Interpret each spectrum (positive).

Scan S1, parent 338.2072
top: 167.1543 [C10H19N2+], 195.1491 [C11H19N2O+], 223.1441 [C12H19N2O2+]
mid: 128.0706 [C6H10NO2+], 168.1576, 196.1526, 224.1475, 241.1546 [C12H21N2O3+ (loss of C5H7NO)], 338.2071 [C17H28N3O4+ precursor]
low: 100.0757, 120.0807, 144.1019, 185.0922, 211.1440, 291.1703, 292.1741
Call: Ion C17H28N3O4+, likely [M+H]+ of C17H27N3O4; structure open. Likely class: Carboxylic acids and derivatives. (p = 0.89). tR 2.5 min.

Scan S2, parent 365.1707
top: 319.1652 [C17H23N2O4+ (loss of CH2O2)]
high: 245.1647 [C15H21N2O+]
mid: 110.0964 [C7H12N+], 120.0808 [C8H10N+], 129.1022 [C6H13N2O+], 159.0764 [C6H11N2O3+], 160.0757 [C10H10NO+], 162.0914 [C10H12NO+], 165.0547 [C9H9O3+], 172.1207, 222.0999, 247.1807 [C15H23N2O+], 250.0949, 273.1592 [C16H21N2O2+ (loss of C2H4O4)], 291.1700 [C16H23N2O3+ (loss of C2H2O3)], 301.1542 [C17H21N2O3+ (loss of CH2O2 + H2O)], 303.1335 [C16H19N2O4+ (loss of C2H6O2)], 320.1696, 365.1700 [C18H25N2O6+ precursor]
low: 107.0490, 110.0713, 130.0862, 132.1019, 136.0758, 143.0451, 156.1019, 182.0812, 201.1230
Call: Best ion formula, uncertain: C18H25N2O6+. (p = 0.65). tR 2.5 min.

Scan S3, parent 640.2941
top: 312.1553 [C14H22N3O5+]
high: 185.1648 [C10H21N2O+], 201.1232 [C9H17N2O3+], 213.1597 [C11H21N2O2+], 266.1498 [C13H20N3O3+], 330.1658 [C14H24N3O6+]
mid: 229.1182 [C10H17N2O4+], 313.1592, 342.2025 [C16H28N3O5+], 411.2233, 428.1425 [C14H27N3O10P+], 429.2341, 527.2107 [C19H36N4O11P+], 542.3177 [C25H44N5O8+ (loss of H3PO4)]
low: 102.0549, 110.0712, 129.1021, 130.0861, 132.1017, 199.0710, 214.1634, 284.1597, 294.1446, 297.0478, 298.1388, 331.1692, 410.1316, 640.2928 [C25H47N5O12P+ precursor]
Call: Ion C25H47N5O12P+, likely [M+H]+ of C25H46N5O12P; structure open. Likely class: Carboxylic acids and derivatives. (p = 0.96). tR 2.5 min.

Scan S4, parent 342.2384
top: 229.1547 [C11H21N2O3+]
mid: 183.1491 [C10H19N2O+], 211.1440 [C11H19N2O2+], 230.1582, 342.2374 [C17H32N3O4+ precursor]
low: 120.0809, 132.1019, 184.1524, 187.1074, 197.1284, 212.1473, 251.1392, 301.1519, 324.1913
Call: [M+H]+ of C17H31N3O4: diprotin A, CCC(C)C(N)C(=O)N1CCCC1C(=O)NC(C(=O)O)C(C)CC, or an isomer much like it. Likely class: Carboxylic acids and derivatives. (p = 0.97). tR 2.6 min.
Structure candidates for C17H31N3O4 [M+H]+, most likely first: diprotin A, CCC(C)C(N)C(=O)N1CCCC1C(=O)NC(C(=O)O)C(C)CC (0.19); Leu-Pro-Ile, CCC(C)C(NC(=O)C1CCCN1C(=O)C(N)CC(C)C)C(=O)O (0.07); Ile-Pro-Leu, CCC(C)C(N)C(=O)N1CCCC1C(=O)NC(CC(C)C)C(=O)O (0.06); Leu-Pro-Leu, CC(C)CC(N)C(=O)N1CCCC1C(=O)NC(CC(C)C)C(=O)O (0.05); something else (0.63)

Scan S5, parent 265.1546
top: 120.0807 [C8H10N+], 166.0862 [C9H12NO2+ (loss of C5H9NO)]
high: 202.0861 [C12H12NO2+ (loss of C2H9NO)]
mid: 101.0233 [C4H5O3+], 167.0894, 220.0968 [C12H14NO3+ (loss of C2H7N)], 230.0811, 248.0916, 265.1545 [C14H21N2O3+ precursor]
low: 101.0596, 103.0541, 121.0840, 131.0491, 149.0597, 178.0863, 184.0751, 219.1491, 220.1329
Call: Ion C14H21N2O3+, likely [M+H]+ of C14H20N2O3; structure open. Likely class: Carboxylic acids and derivatives. (p = 0.98). tR 2.7 min.
Structure candidates for C14H20N2O3 [M+H]+, most likely first: Valylphenylalanine, CC(C)C(N)C(=O)NC(Cc1ccccc1)C(=O)O (0.14); 2-(5-aminopentanoylamino)-3-phenylpropanoic acid, NCCCCC(=O)NC(Cc1ccccc1)C(=O)O (0.04); something else (0.82)

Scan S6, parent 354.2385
top: 167.1542 [C10H19N2+], 195.1491 [C11H19N2O+], 223.1440 [C12H19N2O2+]
high: 257.1858 [C13H25N2O3+ (loss of C5H7NO)], 354.2386 [C18H32N3O4+ precursor]
mid: 168.1575, 196.1525, 224.1476
low: 100.0756, 144.1019, 211.1803, 241.1546, 258.1895
Call: Ion C18H32N3O4+, likely [M+H]+ of C18H31N3O4; structure open. Likely class: Carboxylic acids and derivatives. (p = 0.92). tR 2.7 min.

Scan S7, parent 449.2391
top: 336.1553 [C16H22N3O5+]
high: 171.0764 [C7H11N2O3+], 227.1390 [C11H19N2O3+], 449.2397 [C22H33N4O6+ precursor]
mid: 120.0807 [C8H10N+], 166.0863 [C9H12NO2+], 199.1440 [C10H19N2O2+], 223.1077 [C11H15N2O3+], 337.1588
low: 114.0549, 116.0702, 129.1023, 130.0858, 132.1014, 136.0758, 142.0499, 143.0817, 177.1020, 182.0807, 189.0869, 200.1472, 211.1078, 263.1388, 275.1139, 284.1605, 302.1709, 318.1449, 346.1762
Call: Ion C22H33N4O6+, likely [M+H]+ of C22H32N4O6; structure open. Likely class: Carboxylic acids and derivatives. (p = 0.99). tR 2.7 min.

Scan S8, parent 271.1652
top: 112.0757 [C6H10NO+], 140.0705 [C7H10NO2+]
mid: 116.0706 [C5H10NO2+], 230.0788
low: 113.0790, 128.1069, 141.0738, 225.1598, 229.1550, 253.1546, 271.1642 [C13H23N2O4+ precursor]
Call: Ion C13H23N2O4+, likely [M+H]+ of C13H22N2O4; structure open. Likely class: Carboxylic acids and derivatives. (p = 0.98). tR 2.7 min.

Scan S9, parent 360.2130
top: 201.1232 [C9H17N2O3+]
high: 217.1336 [C13H17N2O+]
mid: 132.1019 [C6H14NO2+], 202.1268, 229.1182 [C10H17N2O4+], 245.1285 [C14H17N2O2+]
low: 116.0706, 120.0807, 155.1179, 183.1128, 184.0968, 200.0918, 213.1234, 218.1371, 245.1859, 263.1390, 296.1969
Call: Ion C16H30N3O6+, likely [M+H]+ of C16H29N3O6; structure open. (p = 0.99). tR 2.8 min.

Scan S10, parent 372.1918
top: 201.1385 [C13H17N2+], 257.1284 [C15H17N2O2+]
high: 128.0706 [C6H10NO2+], 132.0807 [C9H10N+], 229.1336 [C14H17N2O+], 275.1389 [C15H19N2O3+ (loss of C5H7NO)]
mid: 202.1420, 258.1320, 372.1915 [C20H26N3O4+ precursor]
low: 100.0758, 105.0699, 116.0707, 120.0807, 129.1022, 179.0815, 213.1231, 230.1371, 276.1427
Call: Ion C20H26N3O4+, likely [M+H]+ of C20H25N3O4; structure open. Likely class: Carboxylic acids and derivatives. (p = 0.98). tR 2.8 min.

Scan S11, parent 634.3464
top: 183.1492 [C10H19N2O+], 211.1441 [C11H19N2O2+], 340.1867 [C16H26N3O5+]
high: 243.1339 [C11H19N2O4+], 293.1131 [C14H17N2O5+], 324.2281 [C17H30N3O3+], 453.2708 [C22H37N4O6+], 521.2605 [C25H37N4O8+], 634.3446 [C31H48N5O9+ precursor]
mid: 129.1023 [C6H13N2O+], 212.1475, 215.1390 [C10H19N2O3+], 247.1081 [C13H15N2O3+], 306.2181 [C17H28N3O2+], 311.1237 [C14H19N2O6+], 341.1902, 425.2748, 454.2739, 503.2496 [C25H35N4O7+], 522.2637, 590.3290
low: 120.0810, 126.0549, 182.0811, 184.1525, 358.1971, 424.2073, 471.2806
Call: Ion C31H48N5O9+, likely [M+H]+ of C31H47N5O9; structure open. Likely class: Polypeptides. (p = 0.95). tR 2.9 min.

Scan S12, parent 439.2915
top: 183.1492 [C10H19N2O+], 211.1442 [C11H19N2O2+], 229.1548 [C11H21N2O3+], 326.2075 [C16H28N3O4+]
mid: 126.0550 [C6H8NO2+], 212.1477, 234.1237 [C12H16N3O2+], 235.1555 [C12H19N4O+], 236.1592, 281.1613 [C13H21N4O3+], 327.2108, 439.2925 [C22H39N4O5+ precursor]
low: 110.0714, 116.0706, 120.0808, 129.1024, 130.0862, 184.1526, 195.1129, 230.1583, 235.1272, 246.1125, 263.1509, 273.1447, 282.1642, 308.1968, 324.2281, 395.2487
Call: Ion C22H39N4O5+, likely [M+H]+ of C22H38N4O5; structure open. Likely class: Polypeptides. (p = 0.99). tR 3.0 min.
Structure candidates for C22H38N4O5 [M+H]+, most likely first: CC(C)CC(N)C(=O)N1CCCC1C(=O)N1CCCC1C(=O)NC(CC(C)C)C(=O)O (0.09); CCC(C)C(N)C(=O)N1CCCC1C(=O)N1CCCC1C(=O)NC(CC(C)C)C(=O)O (in silico) (0.07); CCC(C)C(NC(=O)C1CCCN1C(=O)C1CCCN1C(=O)C(N)CC(C)C)C(=O)O (in silico) (0.04); CCC(C)C(N)C(=O)N1CCCC1C(=O)N1CCCC1C(=O)NC(C(=O)O)C(C)CC (in silico) (0.04); something else (0.76)

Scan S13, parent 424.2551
top: 247.1554 [C13H19N4O+], 269.1608 [C12H21N4O3+], 275.1502 [C14H19N4O2+]
high: 110.0713 [C5H8N3+], 213.1233 [C10H17N2O3+], 219.1605 [C12H19N4+], 234.1238 [C12H16N3O2+], 293.1608 [C14H21N4O3+], 406.2451 [C20H32N5O4+ (loss of H2O)]
mid: 120.0807 [C8H10N+], 128.1070 [C7H14NO+], 156.0768 [C6H10N3O2+], 166.0612 [C7H8N3O2+], 202.1338 [C12H16N3+], 214.1271, 223.1555 [C11H19N4O+], 231.1603 [C13H19N4+], 248.1594, 249.1714 [C13H21N4O+], 251.1502 [C12H19N4O2+], 265.1658 [C13H21N4O2+], 276.1539, 347.2079 [C18H27N4O3+ (loss of C2H7NO2)]
low: 116.0706, 155.1180, 166.0861, 183.1491, 311.1719
Call: Ion C20H34N5O5+, likely [M+H]+ of C20H33N5O5; structure open. Likely class: Polypeptides. (p = 0.95). tR 3.0 min.

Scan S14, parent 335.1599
top: 289.1546 [C16H21N2O3+ (loss of CH2O2)]
high: 215.1543 [C14H19N2+]
mid: 144.0808 [C10H10N+], 158.1050, 217.1700 [C14H21N2+], 243.1492 [C15H19N2O+ (loss of C2H4O4)], 261.1598 [C15H21N2O2+ (loss of C2H2O3)], 290.1581, 335.1603 [C17H23N2O5+ precursor]
low: 115.0753, 118.0862, 120.0808, 123.0804, 133.0859, 143.0451, 146.0965, 159.0918, 160.0997, 166.0864, 172.0756, 186.0998, 200.1432, 206.1049, 216.1581, 234.0999, 262.1633, 271.1440, 307.1652
Call: Ion C17H23N2O5+, likely [M+H]+ of C17H22N2O5; structure open. Likely class: Carboxylic acids and derivatives. (p = 0.93). tR 3.1 min.

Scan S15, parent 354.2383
top: 167.1543 [C10H19N2+], 195.1491 [C11H19N2O+], 223.1441 [C12H19N2O2+]
high: 257.1859 [C13H25N2O3+ (loss of C5H7NO)], 354.2384 [C18H32N3O4+ precursor]
mid: 168.1575, 192.1020 [C11H14NO2+], 196.1524, 201.1232 [C9H17N2O3+], 224.1478
low: 100.0757, 116.0706, 120.0807, 129.1021, 132.1020, 136.0758, 136.1120, 151.1231, 155.1178, 162.0916, 178.0862, 195.1126, 211.1440, 213.1228, 241.1159, 241.1541, 258.1906, 308.8999
Call: Ion C18H32N3O4+, likely [M+H]+ of C18H31N3O4; structure open. Likely class: Carboxylic acids and derivatives. (p = 0.92). tR 3.1 min.

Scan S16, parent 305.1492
top: 112.0757 [C6H10NO+], 140.0706 [C7H10NO2+]
mid: 116.0706 [C5H10NO2+]
low: 104.0528, 113.0790, 120.0808, 132.1019, 141.0739, 146.0635, 162.0915, 305.1496 [C16H21N2O4+ precursor]
Call: Ion C16H21N2O4+, likely [M+H]+ of C16H20N2O4; structure open. Likely class: Carboxylic acids and derivatives. (p = 0.97). tR 3.2 min.
Structure candidates for C16H20N2O4 [M+H]+, most likely first: CC(=O)N1CCCC1C(=O)NC(Cc1ccccc1)C(=O)O (0.28); CC(=O)NC(Cc1ccccc1)C(=O)N1CCCC1C(=O)O (0.06); something else (0.66)

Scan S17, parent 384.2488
top: 112.0757 [C6H10NO+], 225.1599 [C12H21N2O2+]
high: 235.1442 [C13H19N2O2+], 253.1547 [C13H21N2O3+]
mid: 179.1543 [C11H19N2+], 197.1649 [C11H21N2O+], 207.1493 [C12H19N2O+], 226.1639, 245.1862 [C12H25N2O3+], 285.1208, 384.2494 [C19H34N3O5+ precursor]
low: 113.0791, 120.0808, 132.1019, 140.0705, 183.1492, 209.1286, 236.1474, 237.1233, 239.1393, 254.1588, 271.0729, 287.1971, 338.1356, 338.1714, 338.2442, 366.1656, 366.2390
Call: Ion C19H34N3O5+, likely [M+H]+ of C19H33N3O5; structure open. Likely class: Carboxylic acids and derivatives. (p = 0.99). tR 3.2 min.

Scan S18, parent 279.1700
top: 120.0808 [C8H10N+], 166.0863 [C9H12NO2+], 231.1129 [C13H15N2O2+ (loss of C2H8O)]
high: 279.1704 [C15H23N2O3+ precursor]
mid: 167.0896, 203.1177 [C12H15N2O+ (loss of C3H8O2)], 232.1165, 233.1645 [C14H21N2O+ (loss of CH2O2)]
low: 101.0601, 115.0752, 116.0706, 121.0841, 123.0803, 125.0596, 130.0651, 131.0488, 144.0809, 149.0235, 175.0863, 186.0914, 189.1123, 192.1018, 216.1365, 227.1284, 233.1304, 234.1601, 245.1393
Call: Ion formula C15H23N2O3+; adduct and structure open. Likely class: Carboxylic acids and derivatives. (p = 0.99). tR 3.2 min.

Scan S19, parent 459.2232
top: 158.0965 [C11H12N+]
high: 185.1073 [C12H13N2+], 196.0757 [C13H10NO+], 257.1133 [C11H17N2O5+], 285.1081 [C12H17N2O6+], 342.1449 [C18H20N3O4+]
mid: 118.0863 [C5H12NO2+], 156.0810 [C11H10N+], 159.0918 [C10H11N2+], 159.0998, 168.0808 [C12H10N+], 170.0601 [C11H8NO+], 184.0757 [C12H10NO+], 186.1106, 213.0871 [C9H13N2O4+], 213.1020 [C13H13N2O+], 229.1184 [C10H17N2O4+], 284.1245 [C12H18N3O5+], 314.1498 [C17H20N3O3+], 325.1184 [C18H17N2O4+], 442.1975 [C23H28N3O6+ (loss of NH3)], 459.2244 [C23H31N4O6+ precursor]
low: 130.0651, 247.1290, 267.0973, 297.1234, 299.1033, 343.1485
Call: Ion C23H31N4O6+, likely [M+H]+ of C23H30N4O6; structure open. Likely class: Carboxylic acids and derivatives. (p = 1.00). tR 3.2 min.

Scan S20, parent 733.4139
top: 183.1492 [C10H19N2O+], 211.1442 [C11H19N2O2+], 340.1868 [C16H26N3O5+], 453.2709
high: 281.1501, 324.2285 [C17H30N3O3+], 503.2502 [C25H35N4O7+], 588.3389 [C30H46N5O7+], 620.3286 [C30H46N5O9+], 733.4130 [C36H57N6O10+ precursor]
mid: 118.0863 [C5H12NO2+], 136.0756 [C8H10NO+], 212.1477, 215.1393 [C10H19N2O3+], 227.1027 [C10H15N2O4+], 243.1341 [C11H19N2O4+], 261.1234 [C14H17N2O3+], 265.1182 [C13H17N2O4+], 275.1025 [C14H15N2O4+], 293.1129 [C14H17N2O5+], 306.2185 [C17H28N3O2+], 341.1912, 392.1815 [C19H26N3O6+], 406.1970 [C20H28N3O6+], 425.2759, 454.2744, 475.2550, 616.3342 [C31H46N5O8+]
Call: Ion C36H57N6O10+, likely [M+H]+ of C36H56N6O10; structure open. Likely class: Polypeptides. (p = 0.97). tR 3.3 min.

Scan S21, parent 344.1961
top: 158.0965 [C11H12N+]
mid: 132.1020 [C6H14NO2+], 141.1022 [C7H13N2O+], 144.0808 [C10H10N+], 159.0999, 168.0809 [C12H10N+], 170.0965 [C12H12N+], 183.1493 [C10H19N2O+], 184.0758 [C12H10NO+], 184.1528, 185.1074 [C12H13N2+], 187.1229 [C12H15N2+], 196.0756 [C13H10NO+], 327.1705 [C19H23N2O3+ (loss of NH3)], 344.1970 [C19H26N3O3+ precursor]
low: 112.0756, 140.0707, 156.0809, 159.0920, 170.0600, 185.1649, 187.1081, 195.0765, 212.1475, 213.1025, 288.1350, 301.1545, 315.1703
Call: Ion C19H26N3O3+, likely [M+H]+ of C19H25N3O3; structure open. Likely class: Carboxylic acids and derivatives. (p = 1.00). tR 3.3 min.
Structure candidates for C19H25N3O3 [M+H]+, most likely first: CCC(C)C(NC(=O)C1Cc2c([nH]c3ccccc23)C(C)N1)C(=O)O (in silico) (0.11); CC(C)CC(NC(=O)C1Cc2c([nH]c3ccccc23)C(C)N1)C(=O)O (in silico) (0.03); something else (0.86)

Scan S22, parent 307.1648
top: 307.1652 [C16H23N2O4+ precursor]
high: 120.0808 [C8H10N+], 132.1019 [C6H14NO2+], 166.0863 [C9H12NO2+], 261.1597 [C15H21N2O2+ (loss of CH2O2)]
mid: 289.1546 [C16H21N2O3+ (loss of H2O)]
low: 103.0540, 118.0861, 121.0841, 131.0490, 141.1020, 149.0598, 162.0914 [C10H12NO+], 167.0896, 169.0856, 174.1124 [C8H16NO3+], 175.0499, 176.0706, 194.0557, 213.1017, 214.0862, 216.1018, 220.1177, 261.1349, 262.1106, 262.1630, 267.1200, 272.0911
Call: Ion C16H23N2O4+, likely [M+H]+ of C16H22N2O4; structure open. Likely class: Carboxylic acids and derivatives. (p = 0.93). tR 3.4 min.

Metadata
Organism: Bacillus sp. BK100
MS platform: Q Exactive
Study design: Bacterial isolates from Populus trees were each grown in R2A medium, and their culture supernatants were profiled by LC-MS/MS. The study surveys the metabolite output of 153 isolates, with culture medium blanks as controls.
Sample metadata: material: culture supernatant; extract: methanol-water (1:1); strain: Bacillus sp. BK100; method: C18 reverse phase, positive mode, Q Exactive; medium: R2A
Study: Populus trees 153 microbial isolates
Accession: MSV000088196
